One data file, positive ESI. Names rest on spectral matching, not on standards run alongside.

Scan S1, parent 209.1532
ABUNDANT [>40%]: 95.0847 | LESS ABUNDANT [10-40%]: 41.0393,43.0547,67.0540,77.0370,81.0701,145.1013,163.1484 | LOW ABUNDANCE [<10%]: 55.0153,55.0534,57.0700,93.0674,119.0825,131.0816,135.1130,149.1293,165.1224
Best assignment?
The ion is C13H21O2+. Confidence 0.99. Elutes at 104.4 min.
Peak assignments: m/z 41.0393 C3H5+ | m/z 43.0547 C3H7+ | m/z 55.0534 C4H7+ | m/z 67.0540 C5H7+ | m/z 81.0701 C6H9+ | m/z 95.0847 C7H11+ | m/z 145.1013 C11H13+ | m/z 163.1484 C12H19+

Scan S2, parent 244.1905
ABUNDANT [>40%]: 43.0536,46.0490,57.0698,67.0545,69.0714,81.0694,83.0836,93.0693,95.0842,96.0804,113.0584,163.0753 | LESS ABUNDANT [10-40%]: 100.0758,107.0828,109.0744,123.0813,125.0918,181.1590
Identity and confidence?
The ion is C13H26NO3+. Confidence 0.98. Elutes at 104.4 min.
Peak assignments: m/z 43.0536 C3H7+ | m/z 57.0698 C4H9+ | m/z 67.0545 C5H7+ | m/z 81.0694 C6H9+ | m/z 93.0693 C7H9+ | m/z 96.0804 C6H10N+ | m/z 100.0758 C5H10NO+ | m/z 181.1590 C12H21O+

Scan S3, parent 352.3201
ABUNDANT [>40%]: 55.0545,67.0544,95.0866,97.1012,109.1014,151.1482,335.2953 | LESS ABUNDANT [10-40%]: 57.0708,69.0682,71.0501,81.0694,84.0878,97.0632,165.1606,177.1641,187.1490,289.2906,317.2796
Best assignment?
The ion is C22H42NO2+. Confidence 0.91. Elutes at 104.7 min.
Peak assignments: m/z 55.0545 C4H7+ | m/z 57.0708 C4H9+ | m/z 67.0544 C5H7+ | m/z 81.0694 C6H9+ | m/z 97.1012 C7H13+ | m/z 109.1014 C8H13+ | m/z 151.1482 C11H19+ | m/z 177.1641 C13H21+ | m/z 187.1490 C14H19+ | m/z 335.2953 C22H39O2+

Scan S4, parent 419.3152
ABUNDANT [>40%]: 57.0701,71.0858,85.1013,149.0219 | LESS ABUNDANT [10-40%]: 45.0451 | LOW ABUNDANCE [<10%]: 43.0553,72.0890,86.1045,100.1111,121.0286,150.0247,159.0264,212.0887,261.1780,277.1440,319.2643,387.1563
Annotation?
Putatively Diisononyl phthalate (C26H42O4, [M+H]+): CC(C)CCCCCCOC(=O)c1ccccc1C(=O)OCCCCCCC(C)C No standard was run, so an isomer is possible. Belongs to Benzenoids > Benzene and substituted derivatives. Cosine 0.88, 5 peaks. Elutes at 104.9 min.
Peak assignments: m/z 57.0701 C4H9+ | m/z 71.0858 C5H11+ | m/z 85.1013 C6H13+ | m/z 121.0286 C7H5O2+

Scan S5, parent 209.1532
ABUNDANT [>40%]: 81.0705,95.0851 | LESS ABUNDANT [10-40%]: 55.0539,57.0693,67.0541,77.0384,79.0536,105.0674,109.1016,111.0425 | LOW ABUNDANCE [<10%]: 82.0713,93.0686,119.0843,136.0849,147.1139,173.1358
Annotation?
The ion is C13H21O2+. Confidence 1.00. Elutes at 104.9 min.
Peak assignments: m/z 55.0539 C4H7+ | m/z 57.0693 C4H9+ | m/z 67.0541 C5H7+ | m/z 77.0384 C6H5+ | m/z 79.0536 C6H7+ | m/z 81.0705 C6H9+ | m/z 95.0851 C7H11+ | m/z 109.1016 C8H13+

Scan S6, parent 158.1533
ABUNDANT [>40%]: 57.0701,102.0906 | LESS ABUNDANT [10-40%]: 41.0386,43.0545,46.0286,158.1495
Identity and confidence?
Likely formula C9H19NO ([M+H]+, ion C9H20NO+). Class: Carboxylic acids and derivatives. Confidence 0.96. Elutes at 105.0 min.
Peak assignments: m/z 41.0386 C3H5+ | m/z 43.0545 C3H7+ | m/z 46.0286 CH4NO+ | m/z 57.0701 C4H9+ | m/z 102.0906 C5H12NO+

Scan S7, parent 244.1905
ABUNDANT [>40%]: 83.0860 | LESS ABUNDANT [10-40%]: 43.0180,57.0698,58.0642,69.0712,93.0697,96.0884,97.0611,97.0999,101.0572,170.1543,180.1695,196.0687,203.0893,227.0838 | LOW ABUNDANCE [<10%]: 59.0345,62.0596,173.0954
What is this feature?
The ion is C13H26NO3+. Confidence 0.98. Elutes at 105.1 min.
Peak assignments: m/z 43.0180 C2H3O+ | m/z 57.0698 C4H9+ | m/z 58.0642 C3H8N+ | m/z 62.0596 C2H8NO+ | m/z 83.0860 C6H11+ | m/z 93.0697 C7H9+ | m/z 170.1543 C10H20NO+

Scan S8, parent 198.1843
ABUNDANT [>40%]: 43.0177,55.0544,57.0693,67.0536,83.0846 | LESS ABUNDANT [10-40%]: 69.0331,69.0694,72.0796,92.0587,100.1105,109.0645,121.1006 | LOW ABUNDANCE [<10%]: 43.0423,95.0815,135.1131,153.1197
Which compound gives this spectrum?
The ion is C12H24NO+. Confidence 0.95. Elutes at 105.1 min.
Peak assignments: m/z 43.0177 C2H3O+ | m/z 55.0544 C4H7+ | m/z 57.0693 C4H9+ | m/z 67.0536 C5H7+ | m/z 69.0331 C4H5O+ | m/z 69.0694 C5H9+ | m/z 83.0846 C6H11+ | m/z 121.1006 C9H13+

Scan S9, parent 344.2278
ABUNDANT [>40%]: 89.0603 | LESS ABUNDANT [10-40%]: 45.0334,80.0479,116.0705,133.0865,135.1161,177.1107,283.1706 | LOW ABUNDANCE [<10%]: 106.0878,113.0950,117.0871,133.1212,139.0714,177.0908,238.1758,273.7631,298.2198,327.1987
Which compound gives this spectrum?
The ion is C14H34NO8+. Class: Organooxygen compounds. Confidence 0.90. Elutes at 105.3 min.
Peak assignments: m/z 45.0334 C2H5O+ | m/z 89.0603 C4H9O2+ | m/z 113.0950 C7H13O+ | m/z 133.0865 C6H13O3+ | m/z 133.1212 C7H17O2+ | m/z 135.1161 C10H15+ | m/z 177.0908 C11H13O2+

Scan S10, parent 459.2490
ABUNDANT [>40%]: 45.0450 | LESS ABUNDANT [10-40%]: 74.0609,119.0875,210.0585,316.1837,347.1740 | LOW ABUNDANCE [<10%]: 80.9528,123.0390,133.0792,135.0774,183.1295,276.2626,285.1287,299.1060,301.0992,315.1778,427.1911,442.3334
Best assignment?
Unassigned. Elutes at 105.6 min.

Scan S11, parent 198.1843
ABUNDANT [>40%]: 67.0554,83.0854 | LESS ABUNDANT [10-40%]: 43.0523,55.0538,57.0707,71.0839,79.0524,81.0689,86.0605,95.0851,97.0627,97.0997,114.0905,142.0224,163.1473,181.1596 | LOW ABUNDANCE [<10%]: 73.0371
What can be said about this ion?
Likely formula C12H23NO ([M+H]+, ion C12H24NO+). Confidence 0.90. Elutes at 105.7 min.
Ranked candidates for C12H23NO [M+H]+: 25% N-Octyl-2-pyrrolidone, CCCCCCCCN1CCCC1=O | 3% Azacyclotridecan-2-one, O=C1CCCCCCCCCCCN1 | 72% not listed
Peak assignments: m/z 55.0538 C4H7+ | m/z 57.0707 C4H9+ | m/z 81.0689 C6H9+ | m/z 83.0854 C6H11+ | m/z 86.0605 C4H8NO+ | m/z 95.0851 C7H11+ | m/z 114.0905 C6H12NO+ | m/z 163.1473 C12H19+ | m/z 181.1596 C12H21O+

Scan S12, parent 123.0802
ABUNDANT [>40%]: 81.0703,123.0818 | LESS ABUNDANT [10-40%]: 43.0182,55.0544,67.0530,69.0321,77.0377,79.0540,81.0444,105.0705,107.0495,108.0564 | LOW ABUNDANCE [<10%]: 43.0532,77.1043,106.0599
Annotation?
The ion is C8H11O+. Confidence 0.95. Elutes at 105.8 min.
Ranked candidates for C8H10O [M+H]+: 5% 1-methylbicyclo[3.2.0]hept-2-en-6-one, CC12C=CCC1C(=O)C2 | 4% 3-methylbicyclo[3.2.0]hept-2-en-6-one, CC1=CC2CC(=O)C2C1 | 3% 2-methylbicyclo[3.2.0]hept-3-en-6-one, CC1C=CC2C(=O)CC12 | 3% bicyclo[4.2.0]oct-3-en-7-one, O=C1CC2CC=CCC12 | 85% not listed
Peak assignments: m/z 43.0182 C2H3O+ | m/z 43.0532 C3H7+ | m/z 55.0544 C4H7+ | m/z 77.0377 C6H5+ | m/z 79.0540 C6H7+ | m/z 81.0703 C6H9+ | m/z 105.0705 C8H9+ | m/z 107.0495 C7H7O+ | m/z 108.0564 C7H8O+•

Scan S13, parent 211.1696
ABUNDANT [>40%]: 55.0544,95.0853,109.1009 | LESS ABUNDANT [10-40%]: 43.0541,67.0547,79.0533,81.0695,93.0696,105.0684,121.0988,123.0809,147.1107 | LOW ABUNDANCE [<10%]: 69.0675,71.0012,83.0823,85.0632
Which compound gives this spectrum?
The ion is C13H23O2+. Confidence 1.00. Elutes at 105.9 min.
Peak assignments: m/z 43.0541 C3H7+ | m/z 55.0544 C4H7+ | m/z 67.0547 C5H7+ | m/z 79.0533 C6H7+ | m/z 81.0695 C6H9+ | m/z 93.0696 C7H9+ | m/z 95.0853 C7H11+ | m/z 109.1009 C8H13+ | m/z 123.0809 C8H11O+

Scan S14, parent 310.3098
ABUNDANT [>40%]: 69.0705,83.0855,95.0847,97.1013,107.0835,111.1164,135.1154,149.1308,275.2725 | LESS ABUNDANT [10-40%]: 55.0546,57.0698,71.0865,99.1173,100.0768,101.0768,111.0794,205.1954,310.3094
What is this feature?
The ion is C20H40NO+. Confidence 0.99. Elutes at 109.1 min.
Peak assignments: m/z 55.0546 C4H7+ | m/z 57.0698 C4H9+ | m/z 69.0705 C5H9+ | m/z 83.0855 C6H11+ | m/z 95.0847 C7H11+ | m/z 97.1013 C7H13+ | m/z 99.1173 C7H15+ | m/z 111.0794 C7H11O+ | m/z 111.1164 C8H15+ | m/z 275.2725 C20H35+ | m/z 310.3094 precursor

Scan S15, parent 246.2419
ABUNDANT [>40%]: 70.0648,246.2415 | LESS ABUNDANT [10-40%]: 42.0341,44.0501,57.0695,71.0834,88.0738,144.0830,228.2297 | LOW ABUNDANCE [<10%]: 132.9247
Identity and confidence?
Likely formula C14H31NO2 ([M+H]+, ion C14H32NO2+). Confidence 0.93. Elutes at 110.2 min.
Ranked candidates: 34% 2-[decyl(2-hydroxyethyl)amino]ethanol, CCCCCCCCCCN(CCO)CCO as [M+H]+ | 8% Myristic acid, CCCCCCCCCCCCCC(=O)O as [M+NH4]+ | 58% not listed
Peak assignments: m/z 42.0341 C2H4N+ | m/z 44.0501 C2H6N+ | m/z 57.0695 C4H9+ | m/z 70.0648 C4H8N+ | m/z 246.2415 precursor

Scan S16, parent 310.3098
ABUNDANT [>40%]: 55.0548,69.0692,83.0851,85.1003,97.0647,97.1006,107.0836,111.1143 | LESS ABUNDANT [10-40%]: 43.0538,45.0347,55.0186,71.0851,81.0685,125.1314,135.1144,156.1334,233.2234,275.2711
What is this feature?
The ion is C20H40NO+. Confidence 0.96. Elutes at 110.2 min.
Peak assignments: m/z 43.0538 C3H7+ | m/z 55.0186 C3H3O+ | m/z 55.0548 C4H7+ | m/z 69.0692 C5H9+ | m/z 71.0851 C5H11+ | m/z 83.0851 C6H11+ | m/z 85.1003 C6H13+ | m/z 97.0647 C6H9O+ | m/z 97.1006 C7H13+ | m/z 125.1314 C9H17+

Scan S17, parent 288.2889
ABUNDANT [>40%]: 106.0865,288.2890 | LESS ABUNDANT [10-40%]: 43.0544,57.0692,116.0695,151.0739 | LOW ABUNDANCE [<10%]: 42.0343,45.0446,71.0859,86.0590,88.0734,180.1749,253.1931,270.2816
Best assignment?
The ion is C17H38NO2+. Confidence 1.00. Elutes at 110.4 min.
Peak assignments: m/z 43.0544 C3H7+ | m/z 57.0692 C4H9+ | m/z 71.0859 C5H11+ | m/z 288.2890 precursor

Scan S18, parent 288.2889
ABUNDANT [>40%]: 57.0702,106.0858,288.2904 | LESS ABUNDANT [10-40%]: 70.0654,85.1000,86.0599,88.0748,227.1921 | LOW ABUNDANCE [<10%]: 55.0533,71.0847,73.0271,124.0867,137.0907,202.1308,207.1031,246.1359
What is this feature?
The ion is C17H38NO2+. Confidence 1.00. Elutes at 112.1 min.
Peak assignments: m/z 55.0533 C4H7+ | m/z 57.0702 C4H9+ | m/z 71.0847 C5H11+ | m/z 288.2904 precursor

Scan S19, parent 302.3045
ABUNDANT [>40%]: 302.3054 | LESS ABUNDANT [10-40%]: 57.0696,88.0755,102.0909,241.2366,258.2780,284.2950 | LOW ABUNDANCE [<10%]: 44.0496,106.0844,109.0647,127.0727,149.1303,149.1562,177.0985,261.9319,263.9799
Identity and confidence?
The ion is C18H40NO2+. Confidence 1.00. Elutes at 112.4 min.
Ranked candidates: 30% stearic acid, CCCCCCCCCCCCCCCCCC(=O)O as [M+NH4]+ | 20% 2,2'-(Tetradecylimino)diethanol, CCCCCCCCCCCCCCN(CCO)CCO as [M+H]+ | 50% not listed
Peak assignments: m/z 44.0496 C2H6N+ | m/z 57.0696 C4H9+ | m/z 88.0755 C4H10NO+ | m/z 102.0909 C5H12NO+ | m/z 258.2780 C16H36NO+ | m/z 284.2950 C18H38NO+ | m/z 302.3054 precursor

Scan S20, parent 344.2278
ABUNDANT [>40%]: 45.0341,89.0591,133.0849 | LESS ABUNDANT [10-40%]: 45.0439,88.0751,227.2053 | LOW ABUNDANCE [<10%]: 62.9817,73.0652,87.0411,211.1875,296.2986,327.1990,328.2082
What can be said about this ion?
The ion is C14H34NO8+. Class: Organooxygen compounds. Confidence 0.99. Elutes at 112.4 min.
Peak assignments: m/z 45.0341 C2H5O+ | m/z 73.0652 C4H9O+ | m/z 89.0591 C4H9O2+ | m/z 133.0849 C6H13O3+ | m/z 327.1990 C14H31O8+

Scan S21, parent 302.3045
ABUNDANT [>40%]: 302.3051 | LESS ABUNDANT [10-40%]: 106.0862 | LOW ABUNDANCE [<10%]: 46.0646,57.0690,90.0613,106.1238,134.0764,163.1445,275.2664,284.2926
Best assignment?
The ion is C18H40NO2+. Confidence 1.00. Elutes at 112.9 min.
Ranked candidates for C18H36O2 [M+NH4]+: 30% stearic acid, CCCCCCCCCCCCCCCCCC(=O)O | 6% Methyl heptadecanoate, CCCCCCCCCCCCCCCCC(=O)OC | 64% not listed
Peak assignments: m/z 46.0646 C2H8N+ | m/z 57.0690 C4H9+ | m/z 106.0862 C4H12NO2+ | m/z 302.3051 precursor

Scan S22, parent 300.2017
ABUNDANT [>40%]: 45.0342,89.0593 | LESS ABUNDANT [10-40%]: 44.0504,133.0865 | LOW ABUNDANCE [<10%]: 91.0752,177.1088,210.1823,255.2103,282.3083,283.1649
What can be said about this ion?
The ion is C12H30NO7+. Confidence 0.91. Elutes at 113.4 min.
Peak assignments: m/z 45.0342 C2H5O+ | m/z 89.0593 C4H9O2+ | m/z 91.0752 C4H11O2+ | m/z 133.0865 C6H13O3+

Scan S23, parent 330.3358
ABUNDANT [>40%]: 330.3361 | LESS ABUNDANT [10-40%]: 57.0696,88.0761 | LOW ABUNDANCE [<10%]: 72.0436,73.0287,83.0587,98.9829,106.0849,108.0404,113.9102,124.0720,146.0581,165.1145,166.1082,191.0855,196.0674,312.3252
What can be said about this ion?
The ion is C20H44NO2+. Confidence 0.90. Elutes at 113.5 min.
Ranked candidates: 44% 2-[hexadecyl(2-hydroxyethyl)amino]ethanol, CCCCCCCCCCCCCCCCN(CCO)CCO as [M+H]+ | 11% eicosanoate, CCCCCCCCCCCCCCCCCCCC(=O)O as [M+NH4]+ | 45% not listed
Peak assignments: m/z 57.0696 C4H9+ | m/z 72.0436 C3H6NO+ | m/z 73.0287 C3H5O2+ | m/z 88.0761 C4H10NO+ | m/z 312.3252 C20H42NO+ | m/z 330.3361 precursor

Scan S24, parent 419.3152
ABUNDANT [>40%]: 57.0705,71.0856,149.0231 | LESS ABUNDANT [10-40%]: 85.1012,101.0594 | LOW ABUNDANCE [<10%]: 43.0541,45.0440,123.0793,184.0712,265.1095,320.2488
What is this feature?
Ion C26H43O4+; neutral C26H42O4, RDBE 6; structure open. Elutes at 114.2 min.
Peak assignments: m/z 43.0541 C3H7+ | m/z 57.0705 C4H9+ | m/z 71.0856 C5H11+ | m/z 85.1012 C6H13+ | m/z 101.0594 C5H9O2+ | m/z 123.0793 C8H11O+ | m/z 149.0231 C8H5O3+

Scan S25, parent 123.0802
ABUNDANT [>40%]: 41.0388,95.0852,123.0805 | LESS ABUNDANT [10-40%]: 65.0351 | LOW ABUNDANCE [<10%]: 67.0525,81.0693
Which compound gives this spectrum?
The ion is C8H11O+. Confidence 0.95. Elutes at 117.5 min.
Peak assignments: m/z 41.0388 C3H5+ | m/z 81.0693 C6H9+ | m/z 95.0852 C7H11+ | m/z 123.0805 precursor

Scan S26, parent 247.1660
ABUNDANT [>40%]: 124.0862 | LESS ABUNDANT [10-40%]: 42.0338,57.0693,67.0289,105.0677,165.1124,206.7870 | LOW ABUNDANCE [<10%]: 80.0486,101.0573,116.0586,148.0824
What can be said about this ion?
The ion is C12H19N6+. Confidence 0.94. Elutes at 118.2 min.
Peak assignments: m/z 42.0338 C2H4N+ | m/z 57.0693 C4H9+ | m/z 67.0289 C3H3N2+ | m/z 80.0486 C5H6N+ | m/z 124.0862 C6H10N3+ | m/z 165.1124 C8H13N4+

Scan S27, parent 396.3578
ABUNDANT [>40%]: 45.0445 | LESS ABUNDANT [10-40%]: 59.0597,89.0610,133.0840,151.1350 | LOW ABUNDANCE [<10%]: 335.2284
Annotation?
Unknown. Elutes at 118.7 min.

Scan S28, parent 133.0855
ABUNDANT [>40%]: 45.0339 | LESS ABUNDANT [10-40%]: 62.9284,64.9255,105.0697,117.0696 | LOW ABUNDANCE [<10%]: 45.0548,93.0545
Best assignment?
The ion is C6H13O3+. Possibly formed in the source. Confidence 0.98. Elutes at 119.2 min.
Peak assignments: m/z 45.0339 C2H5O+ | m/z 93.0545 C3H9O3+

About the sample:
Sample origin: Homo sapiens
MS platform: 6545 Q-TOF LC/MS
Dose: 5 uL injection
Project: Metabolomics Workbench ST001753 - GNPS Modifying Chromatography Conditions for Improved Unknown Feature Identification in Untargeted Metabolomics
